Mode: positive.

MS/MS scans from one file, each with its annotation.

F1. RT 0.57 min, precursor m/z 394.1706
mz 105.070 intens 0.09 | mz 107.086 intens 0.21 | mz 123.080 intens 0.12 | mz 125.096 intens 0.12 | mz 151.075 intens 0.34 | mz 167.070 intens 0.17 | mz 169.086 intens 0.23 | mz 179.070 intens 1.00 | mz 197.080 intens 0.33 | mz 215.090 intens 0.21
C16H28NO10+; most likely C16H24O10 as [M+NH4]+. No structure assigned. Class: Prenol lipids.
Ranked candidates for C16H24O10 [M+NH4]+: 0.35 loganic acid, CC1C(O)CC2C(C(=O)O)=COC(OC3OC(CO)C(O)C(O)C3O)C21; 0.03 Adoxosidic acid, O=C(O)C1=COC(OC2OC(CO)C(O)C(O)C2O)C2C(CO)CCC12; 0.62 none of these
Peak formulas, by exact mass: 105.070 = C8H9+; 107.086 = C8H11+; 123.080 = C8H11O+; 125.096 = C8H13O+; 151.075 = C9H11O2+; 167.070 = C9H11O3+; 169.086 = C9H13O3+; 179.070 = C10H11O3+; 197.080 = C10H13O4+; 215.090 = C10H15O5+

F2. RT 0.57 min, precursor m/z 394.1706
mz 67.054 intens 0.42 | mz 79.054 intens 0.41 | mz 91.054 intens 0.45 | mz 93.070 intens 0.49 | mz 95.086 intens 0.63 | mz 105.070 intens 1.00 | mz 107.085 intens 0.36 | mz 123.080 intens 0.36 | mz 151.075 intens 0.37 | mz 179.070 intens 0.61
C16H28NO10+; most likely C16H24O10 as [M+NH4]+. No structure assigned.
Peak formulas, by exact mass: 67.054 = C5H7+; 79.054 = C6H7+; 91.054 = C7H7+; 93.070 = C7H9+; 95.086 = C7H11+; 105.070 = C8H9+; 107.085 = C8H11+; 123.080 = C8H11O+; 151.075 = C9H11O2+; 179.070 = C10H11O3+

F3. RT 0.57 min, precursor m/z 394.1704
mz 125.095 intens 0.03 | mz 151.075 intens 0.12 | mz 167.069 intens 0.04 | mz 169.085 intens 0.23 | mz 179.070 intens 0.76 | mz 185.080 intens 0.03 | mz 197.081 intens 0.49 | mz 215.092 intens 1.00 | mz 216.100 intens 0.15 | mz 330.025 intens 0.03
C16H28NO10+; most likely C16H24O10 as [M+NH4]+. No structure assigned. Class: Prenol lipids.
Ranked candidates for C16H24O10 [M+NH4]+: 0.36 loganic acid, CC1C(O)CC2C(C(=O)O)=COC(OC3OC(CO)C(O)C(O)C3O)C21; 0.03 Adoxosidic acid, O=C(O)C1=COC(OC2OC(CO)C(O)C(O)C2O)C2C(CO)CCC12; 0.61 none of these
Peak formulas, by exact mass: 151.075 = C9H11O2+; 167.069 = C9H11O3+; 169.085 = C9H13O3+; 179.070 = C10H11O3+; 197.081 = C10H13O4+; 215.092 = C10H15O5+

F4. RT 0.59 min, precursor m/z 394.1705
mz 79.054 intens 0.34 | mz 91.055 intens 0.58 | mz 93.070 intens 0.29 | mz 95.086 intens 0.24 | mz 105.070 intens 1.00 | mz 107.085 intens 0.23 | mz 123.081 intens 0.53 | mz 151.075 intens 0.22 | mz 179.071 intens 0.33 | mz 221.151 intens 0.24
C16H28NO10+; most likely C16H24O10 as [M+NH4]+. No structure assigned.
Peak formulas, by exact mass: 79.054 = C6H7+; 91.055 = C7H7+; 93.070 = C7H9+; 95.086 = C7H11+; 105.070 = C8H9+; 107.085 = C8H11+; 123.081 = C8H11O+; 151.075 = C9H11O2+; 179.071 = C10H11O3+

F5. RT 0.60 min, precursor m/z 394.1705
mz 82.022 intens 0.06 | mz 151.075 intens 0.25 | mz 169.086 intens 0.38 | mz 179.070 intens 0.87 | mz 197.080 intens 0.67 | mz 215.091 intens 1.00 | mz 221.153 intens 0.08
C16H28NO10+; most likely C16H24O10 as [M+NH4]+. No structure assigned.
Ranked candidates for C16H24O10 [M+NH4]+: 0.36 loganic acid, CC1C(O)CC2C(C(=O)O)=COC(OC3OC(CO)C(O)C(O)C3O)C21; 0.03 Adoxosidic acid, O=C(O)C1=COC(OC2OC(CO)C(O)C(O)C2O)C2C(CO)CCC12; 0.61 none of these
Peak formulas, by exact mass: 151.075 = C9H11O2+; 169.086 = C9H13O3+; 179.070 = C10H11O3+; 197.080 = C10H13O4+; 215.091 = C10H15O5+; 221.153 = C14H21O2+
